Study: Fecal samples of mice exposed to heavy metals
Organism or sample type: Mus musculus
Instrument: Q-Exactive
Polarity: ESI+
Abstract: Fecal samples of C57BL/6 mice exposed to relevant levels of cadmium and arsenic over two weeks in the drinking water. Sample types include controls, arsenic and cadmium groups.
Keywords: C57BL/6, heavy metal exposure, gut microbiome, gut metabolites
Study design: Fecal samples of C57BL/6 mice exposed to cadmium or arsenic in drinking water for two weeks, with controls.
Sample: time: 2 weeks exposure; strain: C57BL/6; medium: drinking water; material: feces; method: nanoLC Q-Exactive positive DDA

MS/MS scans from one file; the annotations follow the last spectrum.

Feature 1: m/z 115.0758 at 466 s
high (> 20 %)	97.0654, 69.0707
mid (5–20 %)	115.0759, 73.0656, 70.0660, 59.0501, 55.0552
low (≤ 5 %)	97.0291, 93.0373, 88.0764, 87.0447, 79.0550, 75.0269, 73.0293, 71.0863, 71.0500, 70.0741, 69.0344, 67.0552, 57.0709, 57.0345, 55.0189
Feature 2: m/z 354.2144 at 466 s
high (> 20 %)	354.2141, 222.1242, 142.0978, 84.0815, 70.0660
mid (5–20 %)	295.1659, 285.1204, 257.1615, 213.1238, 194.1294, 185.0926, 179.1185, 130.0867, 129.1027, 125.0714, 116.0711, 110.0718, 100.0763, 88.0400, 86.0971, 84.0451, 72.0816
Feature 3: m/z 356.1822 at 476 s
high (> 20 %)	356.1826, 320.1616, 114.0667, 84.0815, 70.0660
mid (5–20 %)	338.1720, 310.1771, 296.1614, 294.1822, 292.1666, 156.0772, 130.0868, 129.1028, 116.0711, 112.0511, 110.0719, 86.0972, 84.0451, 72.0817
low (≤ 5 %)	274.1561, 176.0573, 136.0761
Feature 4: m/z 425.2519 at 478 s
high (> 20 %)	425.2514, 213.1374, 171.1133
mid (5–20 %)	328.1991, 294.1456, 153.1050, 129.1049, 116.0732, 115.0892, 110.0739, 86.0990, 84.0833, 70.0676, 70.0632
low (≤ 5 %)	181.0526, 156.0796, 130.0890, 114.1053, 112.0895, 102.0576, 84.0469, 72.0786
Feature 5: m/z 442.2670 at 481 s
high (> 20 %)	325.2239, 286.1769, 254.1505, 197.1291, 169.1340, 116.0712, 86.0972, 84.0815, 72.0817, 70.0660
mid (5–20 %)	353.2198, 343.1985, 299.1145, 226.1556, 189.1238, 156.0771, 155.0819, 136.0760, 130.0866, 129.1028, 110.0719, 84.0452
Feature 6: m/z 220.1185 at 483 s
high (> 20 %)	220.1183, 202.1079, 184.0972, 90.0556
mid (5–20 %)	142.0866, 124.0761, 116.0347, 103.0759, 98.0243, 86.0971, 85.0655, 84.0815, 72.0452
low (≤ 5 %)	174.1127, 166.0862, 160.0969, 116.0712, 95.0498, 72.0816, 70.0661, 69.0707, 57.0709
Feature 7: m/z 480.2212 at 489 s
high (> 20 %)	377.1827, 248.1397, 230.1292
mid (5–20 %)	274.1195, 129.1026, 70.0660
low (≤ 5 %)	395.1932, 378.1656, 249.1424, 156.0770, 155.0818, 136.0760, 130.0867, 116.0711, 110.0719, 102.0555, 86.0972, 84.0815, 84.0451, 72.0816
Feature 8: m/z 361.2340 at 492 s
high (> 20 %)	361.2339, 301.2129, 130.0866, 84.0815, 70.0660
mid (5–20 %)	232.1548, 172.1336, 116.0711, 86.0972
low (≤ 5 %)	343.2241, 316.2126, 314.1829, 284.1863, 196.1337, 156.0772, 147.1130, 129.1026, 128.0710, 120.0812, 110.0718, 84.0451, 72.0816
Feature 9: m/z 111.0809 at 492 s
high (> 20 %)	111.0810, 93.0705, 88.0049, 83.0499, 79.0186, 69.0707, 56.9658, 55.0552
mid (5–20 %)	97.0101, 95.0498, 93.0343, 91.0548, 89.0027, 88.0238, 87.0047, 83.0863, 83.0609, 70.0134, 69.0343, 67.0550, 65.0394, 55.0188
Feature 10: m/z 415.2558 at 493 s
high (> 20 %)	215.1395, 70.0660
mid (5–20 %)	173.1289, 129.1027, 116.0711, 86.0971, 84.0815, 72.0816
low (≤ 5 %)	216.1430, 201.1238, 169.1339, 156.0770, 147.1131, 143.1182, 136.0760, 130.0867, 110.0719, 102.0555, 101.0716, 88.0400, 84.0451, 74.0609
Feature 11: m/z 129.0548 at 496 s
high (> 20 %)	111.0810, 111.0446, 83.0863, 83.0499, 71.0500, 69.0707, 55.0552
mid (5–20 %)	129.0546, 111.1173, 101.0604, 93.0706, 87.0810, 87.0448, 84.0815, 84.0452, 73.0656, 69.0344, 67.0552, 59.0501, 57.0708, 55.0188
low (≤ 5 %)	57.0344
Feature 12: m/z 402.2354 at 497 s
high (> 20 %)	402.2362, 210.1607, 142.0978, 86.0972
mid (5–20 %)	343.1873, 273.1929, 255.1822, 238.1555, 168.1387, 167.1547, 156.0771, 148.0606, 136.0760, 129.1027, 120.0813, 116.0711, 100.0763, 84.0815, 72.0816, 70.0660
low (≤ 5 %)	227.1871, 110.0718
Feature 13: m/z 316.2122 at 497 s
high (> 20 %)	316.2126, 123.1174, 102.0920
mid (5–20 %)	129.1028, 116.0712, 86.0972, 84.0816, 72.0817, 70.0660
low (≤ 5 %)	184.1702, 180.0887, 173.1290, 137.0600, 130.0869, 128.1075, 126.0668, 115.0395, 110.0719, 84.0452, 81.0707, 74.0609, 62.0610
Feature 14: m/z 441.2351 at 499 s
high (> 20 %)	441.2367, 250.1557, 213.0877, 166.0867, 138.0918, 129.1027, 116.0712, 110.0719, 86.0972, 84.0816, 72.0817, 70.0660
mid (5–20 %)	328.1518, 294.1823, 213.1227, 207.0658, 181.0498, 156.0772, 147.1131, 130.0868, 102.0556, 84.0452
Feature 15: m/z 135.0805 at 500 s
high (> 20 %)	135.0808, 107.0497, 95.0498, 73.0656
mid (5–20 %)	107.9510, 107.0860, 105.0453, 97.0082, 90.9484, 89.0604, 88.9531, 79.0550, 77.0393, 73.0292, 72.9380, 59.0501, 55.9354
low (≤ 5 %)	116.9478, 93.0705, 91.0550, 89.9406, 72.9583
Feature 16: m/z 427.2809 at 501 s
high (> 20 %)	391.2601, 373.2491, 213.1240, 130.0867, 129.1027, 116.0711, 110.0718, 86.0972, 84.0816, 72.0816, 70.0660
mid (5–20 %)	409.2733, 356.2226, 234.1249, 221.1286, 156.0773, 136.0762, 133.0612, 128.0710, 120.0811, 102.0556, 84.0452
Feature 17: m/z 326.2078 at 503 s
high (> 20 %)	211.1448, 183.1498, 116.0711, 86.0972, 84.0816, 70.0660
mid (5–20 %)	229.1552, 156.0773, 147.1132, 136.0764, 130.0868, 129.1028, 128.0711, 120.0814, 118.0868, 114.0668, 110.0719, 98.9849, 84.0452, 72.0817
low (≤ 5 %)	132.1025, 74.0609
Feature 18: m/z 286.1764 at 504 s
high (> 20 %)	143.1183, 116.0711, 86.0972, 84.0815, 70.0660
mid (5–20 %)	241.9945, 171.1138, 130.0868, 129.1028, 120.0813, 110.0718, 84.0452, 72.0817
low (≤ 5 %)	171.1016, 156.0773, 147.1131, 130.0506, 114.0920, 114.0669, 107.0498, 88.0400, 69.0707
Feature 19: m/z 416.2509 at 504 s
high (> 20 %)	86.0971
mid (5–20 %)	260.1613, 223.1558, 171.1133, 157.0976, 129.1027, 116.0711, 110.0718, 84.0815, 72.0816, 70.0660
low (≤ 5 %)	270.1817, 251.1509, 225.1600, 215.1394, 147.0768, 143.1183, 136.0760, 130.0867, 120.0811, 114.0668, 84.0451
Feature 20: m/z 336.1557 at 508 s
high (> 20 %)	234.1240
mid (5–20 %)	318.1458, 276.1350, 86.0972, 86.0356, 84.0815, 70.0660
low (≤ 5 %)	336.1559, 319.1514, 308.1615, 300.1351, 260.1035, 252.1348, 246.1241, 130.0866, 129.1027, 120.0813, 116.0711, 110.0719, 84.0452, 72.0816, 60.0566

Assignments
1 (115.0758): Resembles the [M+H]+ spectrum of Mevalolactone (CC1(O)CCOC(=O)C1, m/z 131.0703); the precursor differs by -O. That gives C6H10O2 ([M+H]+). Probably one oxygen fewer (a deoxy form); the site is not known. Treat the relationship as a lead only.
Fragment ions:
  115.0759 = precursor
  97.0654 = C6H9O+ (H2O lost)
  87.0447 = C4H7O2+ (C2H4 lost)
  79.0550 = C6H7+ (2 H2O lost)
  73.0656 = C4H9O+ (C2H2O lost)
  71.0500 = C4H7O+ (C2H4O lost)
  69.0707 = C5H9+ (CH2O2 lost)
  69.0344 = C4H5O+ (C2H6O lost)
  67.0552 = C5H7+ (CH4O2 lost)
  59.0501 = C3H7O+ (C3H4O lost)
  57.0709 = C4H9+ (C2H2O2 lost)
  55.0552 = C4H7+ (C2H4O2 lost)
2 (354.2144): C16H28N5O4+; most likely C16H27N5O4 as [M+H]+. No structure assigned. (p = 0.98).
Fragment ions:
  354.2141 = precursor
  295.1659 = C15H23N2O4+ (CH5N3 lost)
  257.1615 = C11H21N4O3+ (C5H7NO lost)
  222.1242 = C11H16N3O2+ (C5H12N2O2 lost)
  213.1238 = C10H17N2O3+ (C6H11N3O lost)
  194.1294 = C10H16N3O+ (C6H12N2O3 lost)
  185.0926 = C8H13N2O3+ (C8H15N3O lost)
  179.1185 = C10H15N2O+ (C6H13N3O3 lost)
  142.0978 = C6H12N3O+
  130.0867 = C6H12NO2+
  129.1027 = C6H13N2O+
  125.0714 = C6H9N2O+
  116.0711 = C5H10NO2+
  110.0718 = C5H8N3+
  100.0763 = C5H10NO+
  88.0400 = C3H6NO2+
  86.0971 = C5H12N+
  84.0815 = C5H10N+
  84.0451 = C4H6NO+
  72.0816 = C4H10N+
  70.0660 = C4H8N+
3 (356.1822): Composition C16H26N3O6+; not identified further. (p = 0.98).
Fragment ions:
  356.1826 = precursor
  338.1720 = C16H24N3O5+ (H2O lost)
  320.1616 = C16H22N3O4+ (2 H2O lost)
  310.1771 = C15H24N3O4+ (CH2O2 lost)
  296.1614 = C14H22N3O4+ (C2H4O2 lost)
  294.1822 = C15H24N3O3+ (CH2O3 lost)
  292.1666 = C15H22N3O3+ (CH2O2 + H2O lost)
  274.1561 = C15H20N3O2+ (CH6O4 lost)
  156.0772 = C6H10N3O2+
  136.0761 = C8H10NO+
  130.0868 = C6H12NO2+
  129.1028 = C6H13N2O+
  114.0667 = C4H8N3O+
  112.0511 = C4H6N3O+
  110.0719 = C5H8N3+
  86.0972 = C5H12N+
  84.0815 = C5H10N+
  84.0451 = C4H6NO+
  72.0817 = C4H10N+
  70.0660 = C4H8N+
4 (425.2519): Unknown.
5 (442.2670): C20H36N5O6+; most likely C20H35N5O6 as [M+H]+. No structure assigned.
Fragment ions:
  353.2198 = C17H29N4O4+ (C3H7NO2 lost)
  343.1985 = C15H27N4O5+ (C5H9NO lost)
  325.2239 = C16H29N4O3+ (C4H7NO3 lost)
  286.1769 = C13H24N3O4+ (C7H12N2O2 lost)
  254.1505 = C12H20N3O3+ (C8H16N2O3 lost)
  226.1556 = C11H20N3O2+
  197.1291 = C10H17N2O2+
  189.1238 = C8H17N2O3+
  169.1340 = C9H17N2O+
  156.0771 = C6H10N3O2+
  155.0819 = C7H11N2O2+
  136.0760 = C8H10NO+
  130.0866 = C6H12NO2+
  129.1028 = C6H13N2O+
  116.0712 = C5H10NO2+
  110.0719 = C5H8N3+
  86.0972 = C5H12N+
  84.0815 = C5H10N+
  84.0452 = C4H6NO+
  72.0817 = C4H10N+
  70.0660 = C4H8N+
Structure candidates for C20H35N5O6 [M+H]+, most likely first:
  CC(NC(=O)C(NC(=O)C1CCCN1C(=O)CNC(=O)C(N)C(C)C)C(C)C)C(=O)O (in silico) (0.16)
  none of these (0.84)
6 (220.1185): C9H17NO5, seen as [M+H]+. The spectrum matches pantothenic acid, CC(C)(CO)C(O)C(=O)NCCC(=O)O (MSI level 2).
Fragment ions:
  220.1183 = precursor
  202.1079 = C9H16NO4+ (H2O lost)
  184.0972 = C9H14NO3+ (2 H2O lost)
  174.1127 = C8H16NO3+ (CH2O2 lost)
  166.0862 = C9H12NO2+ (3 H2O lost)
  160.0969 = C7H14NO3+ (*CNC(=O)C(O)C(C)(C)CO)
  142.0866 = C7H12NO2+ (C2H6O3 lost)
  124.0761 = C7H10NO+ (C2H8O4 lost)
  116.0347 = C4H6NO3+ (*C(=O)NCCC(=O)O)
  103.0759 = C5H11O2+ (*C(O)C(C)(C)CO)
  98.0243 = C4H4NO2+ (C5H14O3 lost)
  95.0498 = C6H7O+ (C3H11NO4 lost)
  90.0556 = C3H8NO2+ (C6H10O3 lost)
  86.0971 = C5H12N+ (C4H6O5 lost)
  85.0655 = C5H9O+ (C4H9NO4 lost)
  72.0452 = C3H6NO+ (C6H12O4 lost)
  69.0707 = C5H9+ (C4H9NO5 lost)
  57.0709 = C4H9+ (C5H9NO5 lost)
7 (480.2212): No confident match or formula.
8 (361.2340): C17H33N2O6+; most likely C17H32N2O6 as [M+H]+. No structure assigned. Class: Carboxylic acids and derivatives. (p = 0.91).
Fragment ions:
  361.2339 = precursor
  316.2126 = C16H30NO5+ (CH3NO lost)
  301.2129 = C15H29N2O4+ (C2H4O2 lost)
  232.1548 = C11H22NO4+ (C6H11NO2 lost)
  172.1336 = C9H18NO2+ (C8H15NO4 lost)
  130.0866 = C6H12NO2+
  129.1026 = C6H13N2O+
  120.0812 = C8H10N+
  116.0711 = C5H10NO2+
  86.0972 = C5H12N+
  84.0815 = C5H10N+
  84.0451 = C4H6NO+
  72.0816 = C4H10N+
  70.0660 = C4H8N+
9 (111.0809): Composition C7H11O+; not identified further.
Fragment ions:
  111.0810 = precursor
  95.0498 = C6H7O+ (CH4 lost)
  93.0705 = C7H9+ (H2O lost)
  83.0863 = C6H11+ (CO lost)
  83.0499 = C5H7O+ (C2H4 lost)
  69.0707 = C5H9+ (C2H2O lost)
  69.0343 = C4H5O+ (C3H6 lost)
  67.0550 = C5H7+ (C2H4O lost)
  65.0394 = C5H5+ (C2H6O lost)
  55.0552 = C4H7+ (C3H4O lost)
  55.0188 = C3H3O+ (C4H8 lost)
10 (415.2558): C19H35N4O6+; most likely C19H34N4O6 as [M+H]+. No structure assigned.
Fragment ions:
  215.1395 = C10H19N2O3+
  173.1289 = C8H17N2O2+
  130.0867 = C6H12NO2+
  129.1027 = C6H13N2O+
  116.0711 = C5H10NO2+
  86.0971 = C5H12N+
  84.0815 = C5H10N+
  72.0816 = C4H10N+
  70.0660 = C4H8N+
Structure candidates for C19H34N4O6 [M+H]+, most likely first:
  CCC(C)C(NC(=O)C(N)CO)C(=O)N1CCCC1C(=O)NC(C(=O)O)C(C)C (in silico) (0.08)
  CC(C)CC(NC(=O)C(N)CO)C(=O)N1CCCC1C(=O)NC(C(=O)O)C(C)C (in silico) (0.04)
  none of these (0.88)
11 (129.0548): Composition C6H9O3+; not identified further. May be an in-source fragment. (p = 0.99).
Fragment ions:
  129.0546 = precursor
  111.0446 = C6H7O2+ (H2O lost)
  101.0604 = C5H9O2+ (CO lost)
  87.0448 = C4H7O2+ (C2H2O lost)
  83.0499 = C5H7O+ (CH2O2 lost)
  73.0656 = C4H9O+ (C2O2 lost)
  71.0500 = C4H7O+ (C2H2O2 lost)
  69.0344 = C4H5O+ (C2H4O2 lost)
  67.0552 = C5H7+ (CH2O3 lost)
  59.0501 = C3H7O+ (C3H2O2 lost)
  57.0708 = C4H9+ (C2O3 lost)
  57.0344 = C3H5O+ (C3H4O2 lost)
  55.0552 = C4H7+ (C2H2O3 lost)
  55.0188 = C3H3O+ (C3H6O2 lost)
12 (402.2354): C17H32N5O6+; most likely C17H31N5O6 as [M+H]+. No structure assigned.
Fragment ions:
  402.2362 = precursor
  343.1873 = C16H27N2O6+ (CH5N3 lost)
  273.1929 = C12H25N4O3+ (C5H7NO3 lost)
  255.1822 = C12H23N4O2+ (C5H9NO4 lost)
  238.1555 = C12H20N3O2+ (C5H12N2O4 lost)
  227.1871 = C11H23N4O+ (C6H9NO5 lost)
  210.1607 = C11H20N3O+ (C6H12N2O5 lost)
  168.1387 = C10H18NO+
  167.1547 = C10H19N2+
  156.0771 = C6H10N3O2+
  148.0606 = C5H10NO4+
  142.0978 = C6H12N3O+
  136.0760 = C8H10NO+
  129.1027 = C6H13N2O+
  120.0813 = C8H10N+
  116.0711 = C5H10NO2+
  110.0718 = C5H8N3+
  100.0763 = C5H10NO+
  86.0972 = C5H12N+
  84.0815 = C5H10N+
  72.0816 = C4H10N+
  70.0660 = C4H8N+
13 (316.2122): C16H30NO5+; most likely C16H29NO5 as [M+H]+. No structure assigned.
Fragment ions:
  316.2126 = precursor
  123.1174 = C9H15+ (C7H15NO5 lost)
  116.0712 = C5H10NO2+
  102.0920 = C5H12NO+
  86.0972 = C5H12N+
  84.0816 = C5H10N+
  84.0452 = C4H6NO+
  72.0817 = C4H10N+
  70.0660 = C4H8N+
  62.0610 = C2H8NO+
Structure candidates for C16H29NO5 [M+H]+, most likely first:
  COC(=O)CCC(=O)OCCN1C(C)(C)CC(O)CC1(C)C (0.10)
  CC1(C)CC(OC(=O)CCCC(=O)O)CC(C)(C)N1CCO (in silico) (0.04)
  COC(=O)CCC(=O)OC1CC(C)(C)N(CCO)C(C)(C)C1 (in silico) (0.04)
  none of these (0.82)
14 (441.2351): C20H33N4O7+; most likely C20H32N4O7 as [M+H]+. No structure assigned. (p = 0.99).
Fragment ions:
  441.2367 = precursor
  328.1518 = C14H22N3O6+ (C6H11NO lost)
  294.1823 = C15H24N3O3+ (C5H9NO4 lost)
  250.1557 = C13H20N3O2+ (C7H13NO5 lost)
  213.0877 = C9H13N2O4+
  207.0658 = C11H11O4+
  181.0498 = C9H9O4+
  166.0867 = C9H12NO2+
  156.0772 = C6H10N3O2+
  147.1131 = C6H15N2O2+
  138.0918 = C8H12NO+
  130.0868 = C6H12NO2+
  129.1027 = C6H13N2O+
  116.0712 = C5H10NO2+
  110.0719 = C5H8N3+
  102.0556 = C4H8NO2+
  86.0972 = C5H12N+
  84.0816 = C5H10N+
  84.0452 = C4H6NO+
  72.0817 = C4H10N+
  70.0660 = C4H8N+
15 (135.0805): Composition C9H11O+; not identified further. (p = 1.00).
Fragment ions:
  135.0808 = precursor
  107.0860 = C8H11+ (CO lost)
  107.0497 = C7H7O+ (C2H4 lost)
  95.0498 = C6H7O+ (C3H4 lost)
  93.0705 = C7H9+ (C2H2O lost)
  91.0550 = C7H7+ (C2H4O lost)
  79.0550 = C6H7+ (C3H4O lost)
  77.0393 = C6H5+ (C3H6O lost)
  59.0501 = C3H7O+ (C6H4 lost)
Structure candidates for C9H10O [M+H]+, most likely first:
  Cinnamic alcohol, OCC=Cc1ccccc1 (0.09)
  Allyl phenyl ether, C=CCOc1ccccc1 (0.06)
  none of these (0.85)
16 (427.2809): C22H39N2O6+; most likely C22H38N2O6 as [M+H]+. No structure assigned. Class: Carboxylic acids and derivatives. (p = 0.93).
Fragment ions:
  409.2733 = C22H37N2O5+ (H2O lost)
  391.2601 = C22H35N2O4+ (2 H2O lost)
  373.2491 = C22H33N2O3+ (3 H2O lost)
  356.2226 = C22H30NO3+ (H9NO3 lost)
  221.1286 = C12H17N2O2+
  213.1240 = C10H17N2O3+
  136.0762 = C8H10NO+
  133.0612 = C4H9N2O3+
  130.0867 = C6H12NO2+
  129.1027 = C6H13N2O+
  128.0710 = C6H10NO2+
  120.0811 = C8H10N+
  116.0711 = C5H10NO2+
  102.0556 = C4H8NO2+
  86.0972 = C5H12N+
  84.0816 = C5H10N+
  84.0452 = C4H6NO+
  72.0816 = C4H10N+
  70.0660 = C4H8N+
17 (326.2078): C16H28N3O4+; most likely C16H27N3O4 as [M+H]+. No structure assigned.
Fragment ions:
  229.1552 = C11H21N2O3+ (C5H7NO lost)
  211.1448 = C11H19N2O2+ (C5H9NO2 lost)
  183.1498 = C10H19N2O+ (C6H9NO3 lost)
  156.0773 = C6H10N3O2+ (C10H18O2 lost)
  147.1132 = C6H15N2O2+ (C10H13NO2 lost)
  136.0764 = C8H10NO+ (C8H18N2O3 lost)
  132.1025 = C6H14NO2+ (C10H14N2O2 lost)
  130.0868 = C6H12NO2+ (C10H16N2O2 lost)
  129.1028 = C6H13N2O+ (C10H15NO3 lost)
  128.0711 = C6H10NO2+ (C10H18N2O2 lost)
  120.0814 = C8H10N+
  118.0868 = C5H12NO2+
  116.0711 = C5H10NO2+
  114.0668 = C4H8N3O+
  110.0719 = C5H8N3+
  86.0972 = C5H12N+
  84.0816 = C5H10N+
  84.0452 = C4H6NO+
  74.0609 = C3H8NO+
  72.0817 = C4H10N+
  70.0660 = C4H8N+
Structure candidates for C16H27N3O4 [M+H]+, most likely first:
  Pro-Ile-Pro, CCC(C)C(NC(=O)C1CCCN1)C(=O)N1CCCC1C(=O)O (0.13)
  Ile-Pro-Pro, CCC(C)C(N)C(=O)N1CCCC1C(=O)N1CCCC1C(=O)O (0.08)
  none of these (0.79)
18 (286.1764): C13H24N3O4+; most likely C13H23N3O4 as [M+H]+. No structure assigned. (p = 0.97).
Fragment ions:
  171.1138 = C8H15N2O2+ (C5H9NO2 lost)
  171.1016 = C9H15O3+ (C4H9N3O lost)
  156.0773 = C6H10N3O2+ (C7H14O2 lost)
  143.1183 = C7H15N2O+ (C6H9NO3 lost)
  130.0868 = C6H12NO2+ (C7H12N2O2 lost)
  129.1028 = C6H13N2O+ (C7H11NO3 lost)
  120.0813 = C8H10N+ (C5H14N2O4 lost)
  116.0711 = C5H10NO2+ (C8H14N2O2 lost)
  110.0718 = C5H8N3+ (C8H16O4 lost)
  86.0972 = C5H12N+
  84.0815 = C5H10N+
  84.0452 = C4H6NO+
  72.0817 = C4H10N+
  70.0660 = C4H8N+
Structure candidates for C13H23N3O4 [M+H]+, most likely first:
  Gly-Ile-Pro, CCC(C)C(NC(=O)CN)C(=O)N1CCCC1C(=O)O (0.33)
  CC(C)CC(N)C(=O)NCC(=O)N1CCCC1C(=O)O (0.04)
  Gly-Leu-Pro, CC(C)CC(NC(=O)CN)C(=O)N1CCCC1C(=O)O (0.04)
  none of these (0.59)
19 (416.2509): C18H34N5O6+; most likely C18H33N5O6 as [M+H]+. No structure assigned. (p = 0.98).
Fragment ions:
  260.1613 = C11H22N3O4+ (C7H12N2O2 lost)
  171.1133 = C8H15N2O2+
  157.0976 = C7H13N2O2+
  147.0768 = C5H11N2O3+
  129.1027 = C6H13N2O+
  116.0711 = C5H10NO2+
  110.0718 = C5H8N3+
  86.0971 = C5H12N+
  84.0815 = C5H10N+
  72.0816 = C4H10N+
  70.0660 = C4H8N+
20 (336.1557): C16H22N3O5+; most likely C16H21N3O5 as [M+H]+. No structure assigned. (p = 0.79).
Fragment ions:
  336.1559 = precursor
  318.1458 = C16H20N3O4+ (H2O lost)
  276.1350 = C14H18N3O3+ (C2H4O2 lost)
  234.1240 = C12H16N3O2+ (C4H6O3 lost)
  86.0972 = C5H12N+
  84.0815 = C5H10N+
  70.0660 = C4H8N+
